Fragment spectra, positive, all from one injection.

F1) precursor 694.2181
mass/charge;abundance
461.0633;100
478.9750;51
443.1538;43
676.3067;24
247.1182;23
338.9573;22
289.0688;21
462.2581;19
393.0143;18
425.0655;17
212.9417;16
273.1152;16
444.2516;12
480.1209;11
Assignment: Level 4: C31H34FN9O5P2 | [M+H]+. Observed at 2641 s. CE 35.

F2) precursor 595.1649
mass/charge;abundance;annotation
301.1118;100;C10H21O10+
463.1147;35;
433.2219;3;
286.1457;2;
Assignment: Composition C27H31O15+; not identified further. Observed at 2788 s. CE 35.

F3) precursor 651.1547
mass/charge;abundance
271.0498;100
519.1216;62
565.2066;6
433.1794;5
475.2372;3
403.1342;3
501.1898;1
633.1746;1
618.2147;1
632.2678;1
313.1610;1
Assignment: Level 4: C32H31F3N2O5S | [M+K]+. Observed at 3048 s. CE 35.

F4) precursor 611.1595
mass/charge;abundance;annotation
449.1098;100;C21H21O11+ (C6H10O5 lost)
287.0767;25;C12H15O8+
Assignment: Composition C27H31O16+; not identified further. Observed at 2158 s. CE 35.

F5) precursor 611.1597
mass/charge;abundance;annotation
450.1141;100;C21H22O11+•
449.1082;34;C21H21O11+ (C6H10O5 lost)
451.1171;22;
288.0453;18;
287.0988;16;
289.1403;4;
436.3351;3;
595.2267;2;
432.0563;1;
594.2566;1;
437.3301;1;
Assignment: Composition C27H31O16+; not identified further. Observed at 2164 s. CE 35.

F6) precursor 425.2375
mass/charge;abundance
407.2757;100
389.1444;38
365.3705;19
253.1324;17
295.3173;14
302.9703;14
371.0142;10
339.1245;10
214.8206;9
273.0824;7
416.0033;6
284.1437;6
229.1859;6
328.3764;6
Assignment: Unassigned. Observed at 3103 s. CE 35.

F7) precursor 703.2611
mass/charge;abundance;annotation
363.1362;100;
537.0994;99;C27H13F2N7O4+•
505.1168;44;
442.0876;41;
655.6163;40;
635.7797;39;
535.3922;35;
492.2554;33;
494.1079;28;
359.0801;26;
495.0500;22;
632.6238;20;
613.1894;17;C34H23F2N8O2+ (C4H10O2 lost)
685.9642;16;
Assignment: C38H33F2N8O4+ fits the precursor and fragments; [M+H]+ of C38H32F2N8O4. Structure not assigned. Observed at 1259 s. CE 35.

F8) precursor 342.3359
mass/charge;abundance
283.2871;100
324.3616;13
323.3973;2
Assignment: Composition C21H44NO2+; not identified further. Observed at 4764 s. CE 35.

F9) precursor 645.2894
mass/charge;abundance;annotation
613.2883;100;C31H40F2N6O3P+ (CHF lost)
522.2711;9;
490.2731;5;
601.4329;4;
595.3643;4;
448.2471;3;
627.2466;3;
299.1537;2;
492.2568;2;
460.2385;2;
399.2101;1;
477.1692;1;
367.1422;1;
303.1901;1;
Assignment: C32H41F3N6O3P+ fits the precursor and fragments; [M+H]+ of C32H40F3N6O3P. Structure not assigned. Observed at 3628 s. CE 35.

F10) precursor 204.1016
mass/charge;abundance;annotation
189.0777;100;C11H11NO2+•
188.1116;10;
148.0389;5;C8H6NO2+ (C4H8 lost)
176.0766;5;
163.1075;4;
174.1290;4;
147.0302;4;
135.0705;3;
104.9400;3;
107.0234;2;
160.1207;2;
186.0110;2;
121.9664;2;
134.0749;1;
Assignment: Composition C12H14NO2+; not identified further. Observed at 4928 s. CE 35.
Ranked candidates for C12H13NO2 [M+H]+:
- 7-(Dimethylamino)-4-methylcoumarin, Cc1cc(=O)oc2cc(N(C)C)ccc12 12%
- something else 88%

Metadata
Listed for the study as a whole: Petroselinum crispum, blank sample
Acquired on: LTQ-FT (Thermo Fisher Scientific)
Run details: treatment: cultivation shelf grown; tissue: shoot; cultivar: Paramount; organism: Petroselinum crispum
Title: LC-MS analysis of parsley
Accession: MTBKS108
